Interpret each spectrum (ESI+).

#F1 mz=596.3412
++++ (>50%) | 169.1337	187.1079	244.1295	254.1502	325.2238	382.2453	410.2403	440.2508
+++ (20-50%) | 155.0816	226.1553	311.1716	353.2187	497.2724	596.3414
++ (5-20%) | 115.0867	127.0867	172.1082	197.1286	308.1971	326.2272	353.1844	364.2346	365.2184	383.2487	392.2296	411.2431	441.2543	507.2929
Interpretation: C27H46N7O8+; most likely C27H45N7O8 as [M+H]+. No structure assigned. Likely class: Polypeptides. Estimated probability 0.96. Retention time: 122 s.
Chance of each structure for C27H45N7O8 [M+H]+: 0.13 CC(NC(=O)C1CCCN1C(=O)CNC(=O)C(NC(=O)C1CCCN1C(=O)CNC(=O)C(N)C(C)C)C(C)C)C(=O)O (in silico); 0.87 something else
Annotated peaks: m/z 115.0867 C5H11N2O+; m/z 127.0867 C6H11N2O+; m/z 155.0816 C7H11N2O2+; m/z 169.1337 C9H17N2O+; m/z 172.1082 C7H14N3O2+; m/z 187.1079 C8H15N2O3+; m/z 197.1286 C10H17N2O2+; m/z 226.1553 C11H20N3O2+; m/z 244.1295 C10H18N3O4+; m/z 254.1502 C12H20N3O3+; m/z 308.1971 C16H26N3O3+; m/z 311.1716 C14H23N4O4+; m/z 325.2238 C16H29N4O3+; m/z 410.2403 C19H32N5O5+ (loss of C8H14N2O3); m/z 440.2508 C20H34N5O6+ (loss of C7H12N2O2); m/z 497.2724 C22H37N6O7+ (loss of C5H9NO); m/z 507.2929 C24H39N6O6+ (loss of C3H7NO2); m/z 596.3414 C27H46N7O8+ (precursor)

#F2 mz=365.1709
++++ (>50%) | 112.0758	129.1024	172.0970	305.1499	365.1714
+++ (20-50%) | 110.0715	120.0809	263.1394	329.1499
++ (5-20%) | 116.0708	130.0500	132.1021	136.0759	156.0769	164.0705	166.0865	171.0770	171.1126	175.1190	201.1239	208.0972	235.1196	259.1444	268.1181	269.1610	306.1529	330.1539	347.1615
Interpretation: The ion is C18H25N2O6+. Estimated probability 0.94. Retention time: 123 s.
Annotated peaks: m/z 112.0758 C6H10NO+; m/z 116.0708 C5H10NO2+; m/z 130.0500 C5H8NO3+; m/z 132.1021 C6H14NO2+; m/z 136.0759 C8H10NO+; m/z 164.0705 C9H10NO2+; m/z 166.0865 C9H12NO2+ (loss of C9H13NO4); m/z 171.0770 C7H11N2O3+ (loss of C11H14O3); m/z 171.1126 C8H15N2O2+ (loss of C10H10O4); m/z 172.0970 C8H14NO3+ (loss of C10H11NO3); m/z 201.1239 C9H17N2O3+ (loss of C9H8O3); m/z 208.0972 C11H14NO3+ (loss of C7H11NO3); m/z 235.1196 C13H17NO3+•; m/z 259.1444 C15H19N2O2+ (loss of C3H6O4); m/z 263.1394 C14H19N2O3+ (loss of C4H6O3); m/z 268.1181 C13H18NO5+ (loss of C5H7NO); m/z 305.1499 C16H21N2O4+ (loss of C2H4O2); m/z 329.1499 C18H21N2O4+ (loss of 2 H2O); m/z 347.1615 C18H23N2O5+ (loss of H2O); m/z 365.1714 C18H25N2O6+ (precursor)

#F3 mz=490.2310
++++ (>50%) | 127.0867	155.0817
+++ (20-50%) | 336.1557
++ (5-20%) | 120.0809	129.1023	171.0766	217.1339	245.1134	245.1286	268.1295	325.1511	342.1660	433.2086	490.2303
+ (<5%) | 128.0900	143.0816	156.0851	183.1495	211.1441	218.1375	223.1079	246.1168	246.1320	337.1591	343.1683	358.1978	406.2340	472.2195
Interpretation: C23H32N5O7+; most likely C23H31N5O7 as [M+H]+. No structure assigned. Likely class: Polypeptides. Estimated probability 0.97. Retention time: 123 s.
Chance of each structure for C23H31N5O7 [M+H]+: 0.19 NCC(=O)N1CCCC1C(=O)N1CC(O)CC1C(=O)NCC(=O)NC(Cc1ccccc1)C(=O)O (in silico); 0.81 something else
Annotated peaks: m/z 127.0867 C6H11N2O+; m/z 155.0817 C7H11N2O2+; m/z 171.0766 C7H11N2O3+; m/z 217.1339 C13H17N2O+; m/z 245.1134 C10H17N2O5+; m/z 245.1286 C14H17N2O2+; m/z 268.1295 C12H18N3O4+; m/z 325.1511 C14H21N4O5+ (loss of C9H11NO2); m/z 336.1557 C16H22N3O5+ (loss of C7H10N2O2); m/z 342.1660 C15H24N3O6+ (loss of C8H8N2O); m/z 433.2086 C21H29N4O6+ (loss of C2H3NO); m/z 490.2303 C23H32N5O7+ (precursor)

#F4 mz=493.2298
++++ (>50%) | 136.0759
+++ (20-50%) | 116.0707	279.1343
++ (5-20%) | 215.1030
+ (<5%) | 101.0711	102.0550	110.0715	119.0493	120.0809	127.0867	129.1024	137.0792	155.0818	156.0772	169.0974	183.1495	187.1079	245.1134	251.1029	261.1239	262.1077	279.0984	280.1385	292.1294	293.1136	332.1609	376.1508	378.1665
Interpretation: C23H33N4O8+; most likely C23H32N4O8 as [M+H]+. No structure assigned. Estimated probability 0.99. Retention time: 123 s.
Annotated peaks: m/z 116.0707 C5H10NO2+; m/z 136.0759 C8H10NO+; m/z 187.1079 C8H15N2O3+; m/z 215.1030 C9H15N2O4+; m/z 279.1343 C14H19N2O4+

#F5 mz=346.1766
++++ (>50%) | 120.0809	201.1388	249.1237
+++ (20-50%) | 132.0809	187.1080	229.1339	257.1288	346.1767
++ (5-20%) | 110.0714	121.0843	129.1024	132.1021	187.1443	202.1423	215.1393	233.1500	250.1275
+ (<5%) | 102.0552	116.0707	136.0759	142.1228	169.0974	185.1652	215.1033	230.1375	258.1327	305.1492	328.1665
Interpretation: Tentative composition C18H24N3O4+. Another ion of the same compound would help confirm this. Estimated probability 0.84. Retention time: 126 s.
Annotated peaks: m/z 110.0714 C5H8N3+; m/z 132.0809 C9H10N+; m/z 132.1021 C6H14NO2+; m/z 136.0759 C8H10NO+; m/z 187.1080 C8H15N2O3+ (loss of C10H9NO); m/z 187.1443 C9H19N2O2+ (loss of C9H5NO2); m/z 201.1388 C13H17N2+ (loss of C5H7NO4); m/z 215.1393 C10H19N2O3+ (loss of C8H5NO); m/z 229.1339 C14H17N2O+ (loss of C4H7NO3); m/z 249.1237 C13H17N2O3+ (loss of C5H7NO); m/z 257.1288 C15H17N2O2+ (loss of C3H7NO2); m/z 328.1665 C18H22N3O3+ (loss of H2O); m/z 346.1767 C18H24N3O4+ (precursor)

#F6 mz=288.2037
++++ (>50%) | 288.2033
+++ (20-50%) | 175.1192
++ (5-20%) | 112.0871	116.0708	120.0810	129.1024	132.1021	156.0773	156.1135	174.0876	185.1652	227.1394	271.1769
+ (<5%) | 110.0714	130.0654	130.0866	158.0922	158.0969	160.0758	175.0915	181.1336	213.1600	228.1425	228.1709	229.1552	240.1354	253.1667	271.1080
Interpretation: C12H26N5O3+; most likely C12H25N5O3 as [M+H]+. No structure assigned. Likely class: Carboxylic acids and derivatives. Estimated probability 0.96. Retention time: 127 s.
Annotated peaks: m/z 110.0714 C5H8N3+ (loss of C7H18N2O3); m/z 112.0871 C5H10N3+ (loss of C7H16N2O3); m/z 116.0708 C5H10NO2+ (loss of C7H16N4O); m/z 130.0654 C9H8N+ (loss of C3H18N4O3); m/z 130.0866 C6H12NO2+ (loss of C6H14N4O); m/z 132.1021 C6H14NO2+ (loss of C6H12N4O); m/z 156.0773 C6H10N3O2+ (loss of C6H16N2O); m/z 156.1135 C7H14N3O+ (loss of C5H12N2O2); m/z 158.0922 C6H12N3O2+ (loss of C6H14N2O); m/z 174.0876 C6H12N3O3+ (loss of C6H14N2); m/z 175.1192 C6H15N4O2+ (loss of C6H11NO); m/z 181.1336 C10H17N2O+ (loss of C2H9N3O2); m/z 185.1652 C10H21N2O+ (loss of C2H5N3O2); m/z 213.1600 C11H21N2O2+ (loss of CH5N3O); m/z 227.1394 C11H19N2O3+ (loss of CH7N3); m/z 228.1709 C11H22N3O2+ (loss of CH4N2O); m/z 229.1552 C11H21N2O3+ (loss of CH5N3); m/z 253.1667 C12H21N4O2+ (loss of H2O + NH3); m/z 271.1769 C12H23N4O3+ (loss of NH3); m/z 288.2033 C12H26N5O3+ (precursor)

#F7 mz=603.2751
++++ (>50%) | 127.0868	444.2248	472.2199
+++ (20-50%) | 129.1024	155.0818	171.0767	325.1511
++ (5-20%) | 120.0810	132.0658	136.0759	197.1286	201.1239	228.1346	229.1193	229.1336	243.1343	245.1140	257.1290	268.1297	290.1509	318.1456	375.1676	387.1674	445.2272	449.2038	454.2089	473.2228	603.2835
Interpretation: C28H39N6O9+; most likely C28H38N6O9 as [M+H]+. No structure assigned. Estimated probability 0.96. Retention time: 129 s.
Chance of each structure for C28H38N6O9 [M+H]+: 0.17 NCC(=O)N1CCCC1C(=O)N1CC(O)CC1C(=O)NCC(=O)NC(Cc1ccccc1)C(=O)N1CC(O)CC1C(=O)O (in silico); 0.03 NCC(=O)N1CCCC1C(=O)NC(Cc1ccc(O)cc1)C(=O)NCC(=O)N1CCCC1C(=O)N1CC(O)CC1C(=O)O; 0.80 something else
Annotated peaks: m/z 127.0868 C6H11N2O+; m/z 132.0658 C5H10NO3+; m/z 136.0759 C8H10NO+; m/z 155.0818 C7H11N2O2+; m/z 171.0767 C7H11N2O3+; m/z 197.1286 C10H17N2O2+; m/z 201.1239 C9H17N2O3+; m/z 228.1346 C10H18N3O3+; m/z 229.1336 C14H17N2O+; m/z 243.1343 C11H19N2O4+; m/z 257.1290 C15H17N2O2+; m/z 268.1297 C12H18N3O4+; m/z 290.1509 C15H20N3O3+; m/z 318.1456 C16H20N3O4+; m/z 325.1511 C14H21N4O5+; m/z 375.1676 C18H23N4O5+; m/z 387.1674 C19H23N4O5+; m/z 449.2038 C21H29N4O7+ (loss of C7H10N2O2); m/z 472.2199 C23H30N5O6+ (loss of C5H9NO3); m/z 603.2835 C28H39N6O9+ (precursor)

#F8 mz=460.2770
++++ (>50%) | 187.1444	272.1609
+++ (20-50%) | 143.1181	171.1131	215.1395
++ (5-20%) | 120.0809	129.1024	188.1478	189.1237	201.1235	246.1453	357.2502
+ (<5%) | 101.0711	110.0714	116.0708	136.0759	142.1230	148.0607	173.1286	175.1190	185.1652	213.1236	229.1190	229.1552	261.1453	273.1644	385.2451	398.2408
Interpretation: C20H38N5O7+; most likely C20H37N5O7 as [M+H]+. No structure assigned. Likely class: Polypeptides. Estimated probability 0.98. Retention time: 136 s.
Annotated peaks: m/z 101.0711 C4H9N2O+; m/z 110.0714 C5H8N3+; m/z 116.0708 C5H10NO2+; m/z 136.0759 C8H10NO+; m/z 143.1181 C7H15N2O+; m/z 148.0607 C5H10NO4+; m/z 171.1131 C8H15N2O2+; m/z 185.1652 C10H21N2O+; m/z 187.1444 C9H19N2O2+; m/z 189.1237 C8H17N2O3+; m/z 201.1235 C9H17N2O3+; m/z 215.1395 C10H19N2O3+; m/z 246.1453 C10H20N3O4+; m/z 261.1453 C11H21N2O5+ (loss of C9H17N3O2); m/z 272.1609 C12H22N3O4+ (loss of C8H16N2O3); m/z 357.2502 C17H33N4O4+ (loss of C3H5NO3)

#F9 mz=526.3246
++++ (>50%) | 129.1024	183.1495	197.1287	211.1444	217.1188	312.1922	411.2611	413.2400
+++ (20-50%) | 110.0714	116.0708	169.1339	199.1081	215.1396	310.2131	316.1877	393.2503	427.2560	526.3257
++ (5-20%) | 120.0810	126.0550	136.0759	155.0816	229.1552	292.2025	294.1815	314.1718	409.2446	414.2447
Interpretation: C25H44N5O7+; most likely C25H43N5O7 as [M+H]+. No structure assigned. Likely class: Polypeptides. Estimated probability 1.00. Retention time: 136 s.
Annotated peaks: m/z 110.0714 C5H8N3+; m/z 116.0708 C5H10NO2+; m/z 126.0550 C6H8NO2+; m/z 136.0759 C8H10NO+; m/z 155.0816 C7H11N2O2+; m/z 169.1339 C9H17N2O+; m/z 183.1495 C10H19N2O+; m/z 197.1287 C10H17N2O2+; m/z 199.1081 C9H15N2O3+; m/z 211.1444 C11H19N2O2+; m/z 215.1396 C10H19N2O3+; m/z 217.1188 C9H17N2O4+; m/z 229.1552 C11H21N2O3+; m/z 292.2025 C16H26N3O2+; m/z 294.1815 C15H24N3O3+; m/z 310.2131 C16H28N3O3+; m/z 312.1922 C15H26N3O4+; m/z 314.1718 C14H24N3O5+; m/z 316.1877 C14H26N3O5+; m/z 393.2503 C20H33N4O4+ (loss of C5H11NO3); m/z 409.2446 C20H33N4O5+ (loss of C5H11NO2); m/z 411.2611 C20H35N4O5+ (loss of C5H9NO2); m/z 413.2400 C19H33N4O6+ (loss of C6H11NO); m/z 427.2560 C20H35N4O6+ (loss of C5H9NO); m/z 526.3257 C25H44N5O7+ (precursor)

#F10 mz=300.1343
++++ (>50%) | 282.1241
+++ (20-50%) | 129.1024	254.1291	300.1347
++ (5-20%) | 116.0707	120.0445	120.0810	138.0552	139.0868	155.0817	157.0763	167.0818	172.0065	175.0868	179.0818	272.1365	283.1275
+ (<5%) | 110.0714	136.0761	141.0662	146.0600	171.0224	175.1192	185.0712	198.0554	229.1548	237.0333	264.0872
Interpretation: C16H18N3O3+; most likely C16H17N3O3 as [M+H]+. No structure assigned. Estimated probability 0.93. Retention time: 136 s.
Chance of each structure for C16H17N3O3 [M+H]+: 0.45 O=C1C2CC3(O)c4ccccc4NC3N2C(=O)C2CCCN12; 0.03 O=C1NC(CC23OC2Nc2ccccc23)C(=O)N2CCCC12 (in silico); 0.52 something else
Annotated peaks: m/z 110.0714 C5H8N3+ (loss of C11H10O3); m/z 116.0707 C5H10NO2+ (loss of C11H8N2O); m/z 120.0445 C7H6NO+ (loss of C9H12N2O2); m/z 138.0552 C7H8NO2+ (loss of C9H10N2O); m/z 139.0868 C7H11N2O+ (loss of C9H7NO2); m/z 155.0817 C7H11N2O2+ (loss of C9H7NO); m/z 157.0763 C10H9N2+ (loss of C6H9NO3); m/z 167.0818 C8H11N2O2+ (loss of C8H7NO); m/z 175.0868 C10H11N2O+ (loss of C6H7NO2); m/z 179.0818 C9H11N2O2+ (loss of C7H7NO); m/z 198.0554 C12H8NO2+ (loss of C4H10N2O); m/z 254.1291 C15H16N3O+ (loss of CH2O2); m/z 282.1241 C16H16N3O2+ (loss of H2O); m/z 300.1347 C16H18N3O3+ (precursor)

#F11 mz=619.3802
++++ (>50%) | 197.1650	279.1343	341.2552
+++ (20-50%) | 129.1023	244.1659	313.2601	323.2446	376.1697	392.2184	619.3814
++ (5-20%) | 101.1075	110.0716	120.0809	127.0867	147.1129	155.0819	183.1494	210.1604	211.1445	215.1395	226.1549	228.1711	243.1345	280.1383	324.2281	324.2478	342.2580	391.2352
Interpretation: C31H51N6O7+; most likely C31H50N6O7 as [M+H]+. No structure assigned. Estimated probability 0.99. Retention time: 137 s.
Annotated peaks: m/z 101.1075 C5H13N2+; m/z 110.0716 C5H8N3+; m/z 127.0867 C6H11N2O+; m/z 147.1129 C6H15N2O2+; m/z 155.0819 C7H11N2O2+; m/z 183.1494 C10H19N2O+; m/z 197.1650 C11H21N2O+; m/z 210.1604 C11H20N3O+; m/z 211.1445 C11H19N2O2+; m/z 215.1395 C10H19N2O3+; m/z 226.1549 C11H20N3O2+; m/z 228.1711 C11H22N3O2+; m/z 243.1345 C11H19N2O4+; m/z 244.1659 C11H22N3O3+; m/z 279.1343 C14H19N2O4+; m/z 313.2601 C16H33N4O2+; m/z 323.2446 C17H31N4O2+; m/z 324.2281 C17H30N3O3+; m/z 341.2552 C17H33N4O3+; m/z 376.1697 C13H24N6O7+•; m/z 391.2352 C20H31N4O4+; m/z 392.2184 C20H30N3O5+; m/z 619.3814 C31H51N6O7+ (precursor)

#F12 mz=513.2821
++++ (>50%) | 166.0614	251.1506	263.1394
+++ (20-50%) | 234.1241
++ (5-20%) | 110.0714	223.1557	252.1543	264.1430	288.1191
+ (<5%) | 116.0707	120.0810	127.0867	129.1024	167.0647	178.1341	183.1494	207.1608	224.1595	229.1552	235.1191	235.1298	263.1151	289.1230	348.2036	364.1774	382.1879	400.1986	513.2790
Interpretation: C26H37N6O5+; most likely C26H36N6O5 as [M+H]+. No structure assigned. Likely class: Polypeptides. Estimated probability 0.98. Retention time: 138 s.
Chance of each structure for C26H36N6O5 [M+H]+: 0.34 Angiotensin I/II (5-8), CCC(C)C(N)C(=O)NC(Cc1cnc[nH]1)C(=O)N1CCCC1C(=O)NC(Cc1ccccc1)C(=O)O; 0.11 CC(C)CC(N)C(=O)NC(Cc1cnc[nH]1)C(=O)N1CCCC1C(=O)NC(Cc1ccccc1)C(=O)O (in silico); 0.55 something else
Annotated peaks: m/z 110.0714 C5H8N3+; m/z 166.0614 C7H8N3O2+; m/z 178.1341 C10H16N3+; m/z 223.1557 C11H19N4O+; m/z 234.1241 C12H16N3O2+; m/z 251.1506 C12H19N4O2+; m/z 263.1394 C14H19N2O3+; m/z 382.1879 C20H24N5O3+ (loss of C6H13NO2); m/z 513.2790 C26H37N6O5+ (precursor)

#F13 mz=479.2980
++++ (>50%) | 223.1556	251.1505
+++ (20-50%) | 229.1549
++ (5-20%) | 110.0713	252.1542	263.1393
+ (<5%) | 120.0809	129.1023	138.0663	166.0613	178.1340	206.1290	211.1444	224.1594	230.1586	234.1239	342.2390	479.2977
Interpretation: The ion is C23H39N6O5+. Likely class: Polypeptides. Estimated probability 0.94. Retention time: 141 s.
Annotated peaks: m/z 110.0713 C5H8N3+; m/z 178.1340 C10H16N3+; m/z 223.1556 C11H19N4O+; m/z 229.1549 C11H21N2O3+; m/z 251.1505 C12H19N4O2+; m/z 263.1393 C14H19N2O3+; m/z 479.2977 C23H39N6O5+ (precursor)

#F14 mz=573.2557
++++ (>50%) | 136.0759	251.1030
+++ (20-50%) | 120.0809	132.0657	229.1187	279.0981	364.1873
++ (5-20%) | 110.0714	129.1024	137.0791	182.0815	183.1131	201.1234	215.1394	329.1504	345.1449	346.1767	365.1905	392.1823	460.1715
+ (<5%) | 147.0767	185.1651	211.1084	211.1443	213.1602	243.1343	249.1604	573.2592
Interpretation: C28H37N4O9+; most likely C28H36N4O9 as [M+H]+. No structure assigned. Likely class: Polypeptides. Estimated probability 1.00. Retention time: 144 s.
Chance of each structure for C28H36N4O9 [M+H]+: 0.12 CC(C)CC(N)C(=O)NC(CC(=O)O)C(=O)NC(Cc1ccc(O)cc1)C(=O)NC(Cc1ccc(O)cc1)C(=O)O (in silico); 0.08 CCC(C)C(N)C(=O)NC(CC(=O)O)C(=O)NC(Cc1ccc(O)cc1)C(=O)NC(Cc1ccc(O)cc1)C(=O)O (in silico); 0.80 something else
Annotated peaks: m/z 110.0714 C5H8N3+; m/z 132.0657 C5H10NO3+; m/z 136.0759 C8H10NO+; m/z 182.0815 C9H12NO3+; m/z 183.1131 C9H15N2O2+; m/z 185.1651 C10H21N2O+; m/z 201.1234 C9H17N2O3+; m/z 211.1084 C10H15N2O3+; m/z 211.1443 C11H19N2O2+; m/z 215.1394 C10H19N2O3+; m/z 229.1187 C10H17N2O4+; m/z 243.1343 C11H19N2O4+; m/z 249.1604 C14H21N2O2+; m/z 251.1030 C12H15N2O4+; m/z 279.0981 C13H15N2O5+; m/z 329.1504 C18H21N2O4+; m/z 345.1449 C18H21N2O5+; m/z 346.1767 C18H24N3O4+; m/z 364.1873 C18H26N3O5+; m/z 392.1823 C19H26N3O6+ (loss of C9H11NO3); m/z 460.1715 C22H26N3O8+ (loss of C6H11NO); m/z 573.2592 C28H37N4O9+ (precursor)

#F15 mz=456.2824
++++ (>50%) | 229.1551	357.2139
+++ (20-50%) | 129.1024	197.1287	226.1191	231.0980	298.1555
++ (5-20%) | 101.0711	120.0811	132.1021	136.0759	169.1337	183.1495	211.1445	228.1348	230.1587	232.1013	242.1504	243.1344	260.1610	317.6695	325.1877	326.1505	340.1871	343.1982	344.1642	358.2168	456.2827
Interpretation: C21H38N5O6+; most likely C21H37N5O6 as [M+H]+. No structure assigned. Estimated probability 0.94. Retention time: 147 s.
Annotated peaks: m/z 101.0711 C4H9N2O+; m/z 132.1021 C6H14NO2+; m/z 136.0759 C8H10NO+; m/z 169.1337 C9H17N2O+; m/z 183.1495 C10H19N2O+; m/z 197.1287 C10H17N2O2+; m/z 211.1445 C11H19N2O2+; m/z 226.1191 C10H16N3O3+; m/z 228.1348 C10H18N3O3+; m/z 229.1551 C11H21N2O3+; m/z 231.0980 C9H15N2O5+; m/z 242.1504 C11H20N3O3+; m/z 243.1344 C11H19N2O4+; m/z 260.1610 C11H22N3O4+ (loss of C10H16N2O2); m/z 325.1877 C15H25N4O4+ (loss of C6H13NO2); m/z 340.1871 C16H26N3O5+ (loss of C5H12N2O); m/z 343.1982 C15H27N4O5+ (loss of C6H11NO); m/z 357.2139 C16H29N4O5+ (loss of C5H9NO); m/z 456.2827 C21H38N5O6+ (precursor)

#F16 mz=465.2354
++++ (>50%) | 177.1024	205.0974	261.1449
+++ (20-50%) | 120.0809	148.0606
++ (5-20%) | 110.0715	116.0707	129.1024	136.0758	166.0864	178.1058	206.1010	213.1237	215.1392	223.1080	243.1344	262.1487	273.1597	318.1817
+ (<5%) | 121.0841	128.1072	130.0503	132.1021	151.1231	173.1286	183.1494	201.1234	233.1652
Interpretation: C22H33N4O7+; most likely C22H32N4O7 as [M+H]+. No structure assigned. Likely class: Polypeptides. Estimated probability 1.00. Retention time: 150 s.
Annotated peaks: m/z 110.0715 C5H8N3+; m/z 116.0707 C5H10NO2+; m/z 136.0758 C8H10NO+; m/z 148.0606 C5H10NO4+; m/z 166.0864 C9H12NO2+; m/z 177.1024 C10H13N2O+; m/z 205.0974 C11H13N2O2+; m/z 213.1237 C10H17N2O3+; m/z 215.1392 C10H19N2O3+; m/z 223.1080 C11H15N2O3+; m/z 243.1344 C11H19N2O4+; m/z 261.1449 C11H21N2O5+; m/z 273.1597 C16H21N2O2+ (loss of C6H12N2O5); m/z 318.1817 C17H24N3O3+ (loss of C5H9NO4)

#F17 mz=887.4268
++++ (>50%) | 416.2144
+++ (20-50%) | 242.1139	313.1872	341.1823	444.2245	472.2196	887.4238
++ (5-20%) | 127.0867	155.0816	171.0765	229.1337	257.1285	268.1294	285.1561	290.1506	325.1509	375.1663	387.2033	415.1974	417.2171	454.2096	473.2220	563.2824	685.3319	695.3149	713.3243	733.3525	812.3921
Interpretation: C40H59N10O13+; most likely C40H58N10O13 as [M+H]+. No structure assigned. Estimated probability 0.90. Retention time: 151 s.
Annotated peaks: m/z 127.0867 C6H11N2O+; m/z 155.0816 C7H11N2O2+; m/z 171.0765 C7H11N2O3+; m/z 229.1337 C14H17N2O+; m/z 242.1139 C10H16N3O4+; m/z 257.1285 C15H17N2O2+; m/z 268.1294 C12H18N3O4+; m/z 285.1561 C12H21N4O4+; m/z 290.1506 C15H20N3O3+; m/z 812.3921 C38H54N9O11+ (loss of C2H5NO2); m/z 887.4238 C40H59N10O13+ (precursor)

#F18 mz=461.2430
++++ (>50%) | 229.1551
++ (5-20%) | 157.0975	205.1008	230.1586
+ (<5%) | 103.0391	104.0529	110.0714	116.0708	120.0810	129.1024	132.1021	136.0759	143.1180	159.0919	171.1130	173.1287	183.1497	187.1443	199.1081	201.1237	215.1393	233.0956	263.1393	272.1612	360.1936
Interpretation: The ion is C20H37N4O6S+. Likely class: Carboxylic acids and derivatives. Estimated probability 0.99. Retention time: 154 s.
Annotated peaks: m/z 157.0975 C7H13N2O2+; m/z 229.1551 C11H21N2O3+

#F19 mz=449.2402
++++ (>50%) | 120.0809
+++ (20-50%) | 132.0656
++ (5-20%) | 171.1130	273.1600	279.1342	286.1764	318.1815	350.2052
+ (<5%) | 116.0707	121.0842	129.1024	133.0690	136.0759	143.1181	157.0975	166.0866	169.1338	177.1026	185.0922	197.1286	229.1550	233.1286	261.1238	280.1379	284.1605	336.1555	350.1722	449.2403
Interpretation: C22H33N4O6+; most likely C22H32N4O6 as [M+H]+. No structure assigned. Likely class: Carboxylic acids and derivatives. Estimated probability 0.97. Retention time: 154 s.
Chance of each structure for C22H32N4O6 [M+H]+: 0.17 CC(C)CC(N)C(=O)NCC(=O)NC(Cc1ccccc1)C(=O)N1CC(O)CC1C(=O)O (in silico); 0.83 something else
Annotated peaks: m/z 132.0656 C5H10NO3+; m/z 171.1130 C8H15N2O2+; m/z 185.0922 C8H13N2O3+; m/z 229.1550 C11H21N2O3+; m/z 273.1600 C16H21N2O2+ (loss of C6H12N2O4); m/z 279.1342 C14H19N2O4+ (loss of C8H14N2O2); m/z 286.1764 C13H24N3O4+ (loss of C9H9NO2); m/z 318.1815 C17H24N3O3+ (loss of C5H9NO3); m/z 449.2403 C22H33N4O6+ (precursor)

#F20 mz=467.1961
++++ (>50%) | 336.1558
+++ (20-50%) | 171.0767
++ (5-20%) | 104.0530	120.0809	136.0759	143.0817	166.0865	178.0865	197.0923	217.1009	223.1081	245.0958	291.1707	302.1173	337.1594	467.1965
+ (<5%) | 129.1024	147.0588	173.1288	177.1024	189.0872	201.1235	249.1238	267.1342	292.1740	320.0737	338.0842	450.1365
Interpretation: C21H31N4O6S+; most likely C21H30N4O6S as [M+H]+. No structure assigned. Likely class: Carboxylic acids and derivatives. Estimated probability 1.00. Retention time: 155 s.
Chance of each structure for C21H30N4O6S [M+H]+: 0.17 CSCCC(N)C(=O)N1CC(O)CC1C(=O)NCC(=O)NC(Cc1ccccc1)C(=O)O (in silico); 0.83 something else
Annotated peaks: m/z 104.0530 C4H10NS+; m/z 136.0759 C8H10NO+; m/z 143.0817 C6H11N2O2+; m/z 166.0865 C9H12NO2+; m/z 171.0767 C7H11N2O3+; m/z 178.0865 C10H12NO2+; m/z 197.0923 C9H13N2O3+; m/z 223.1081 C11H15N2O3+; m/z 291.1707 C16H23N2O3+ (loss of C5H8N2O3S); m/z 336.1558 C16H22N3O5+ (loss of C5H9NOS); m/z 338.0842 C19H16NO3S+ (loss of C2H15N3O3); m/z 467.1965 C21H31N4O6S+ (precursor)

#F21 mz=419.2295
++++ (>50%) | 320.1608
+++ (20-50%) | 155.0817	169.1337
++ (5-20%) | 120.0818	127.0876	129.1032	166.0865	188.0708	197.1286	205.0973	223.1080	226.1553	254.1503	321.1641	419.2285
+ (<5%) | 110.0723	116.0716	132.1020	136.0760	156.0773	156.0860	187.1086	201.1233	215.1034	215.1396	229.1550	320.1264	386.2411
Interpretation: C21H31N4O5+; most likely C21H30N4O5 as [M+H]+. No structure assigned. Likely class: Polypeptides. Estimated probability 0.90. Retention time: 156 s.
Annotated peaks: m/z 110.0723 C5H8N3+; m/z 116.0716 C5H10NO2+; m/z 127.0876 C6H11N2O+; m/z 155.0817 C7H11N2O2+; m/z 166.0865 C9H12NO2+; m/z 169.1337 C9H17N2O+; m/z 188.0708 C11H10NO2+; m/z 197.1286 C10H17N2O2+; m/z 205.0973 C11H13N2O2+; m/z 223.1080 C11H15N2O3+ (loss of C10H16N2O2); m/z 226.1553 C11H20N3O2+ (loss of C10H11NO3); m/z 254.1503 C12H20N3O3+ (loss of C9H11NO2); m/z 320.1608 C16H22N3O4+ (loss of C5H9NO); m/z 419.2285 C21H31N4O5+ (precursor)

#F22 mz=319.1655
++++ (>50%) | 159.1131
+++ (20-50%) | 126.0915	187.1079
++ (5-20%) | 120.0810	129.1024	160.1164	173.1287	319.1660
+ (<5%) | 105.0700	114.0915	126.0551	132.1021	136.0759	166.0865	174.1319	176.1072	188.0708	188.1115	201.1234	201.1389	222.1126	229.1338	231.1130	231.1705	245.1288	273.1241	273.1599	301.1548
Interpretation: C17H23N2O4+; most likely C17H22N2O4 as [M+H]+. No structure assigned. Likely class: Carboxylic acids and derivatives. Estimated probability 0.96. Retention time: 157 s.
Chance of each structure for C17H22N2O4 [M+H]+: 0.12 CCC(=O)NC(Cc1ccccc1)C(=O)N1CCCC1C(=O)O (in silico); 0.04 CC(=O)N1CCCC(C(=O)NC(Cc2ccccc2)C(=O)O)C1; 0.03 CC(NC(=O)CCc1ccccc1)C(=O)N1CCCC1C(=O)O; 0.81 something else
Annotated peaks: m/z 126.0915 C7H12NO+ (loss of C10H11NO3); m/z 132.1021 C6H14NO2+ (loss of C11H9NO2); m/z 159.1131 C7H15N2O2+ (loss of C10H8O2); m/z 166.0865 C9H12NO2+ (loss of C8H11NO2); m/z 173.1287 C8H17N2O2+ (loss of C9H6O2); m/z 187.1079 C8H15N2O3+ (loss of C9H8O); m/z 301.1548 C17H21N2O3+ (loss of H2O); m/z 319.1660 C17H23N2O4+ (precursor)

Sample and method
Source: Bacillus sp. OK077
Mass spectrometer: Q Exactive
This injection: method: C18 reverse phase, positive mode, Q Exactive; extract: methanol-water (1:1); material: culture supernatant; strain: Bacillus sp. OK077; medium: R2A
Project: Populus trees 153 microbial isolates
Repository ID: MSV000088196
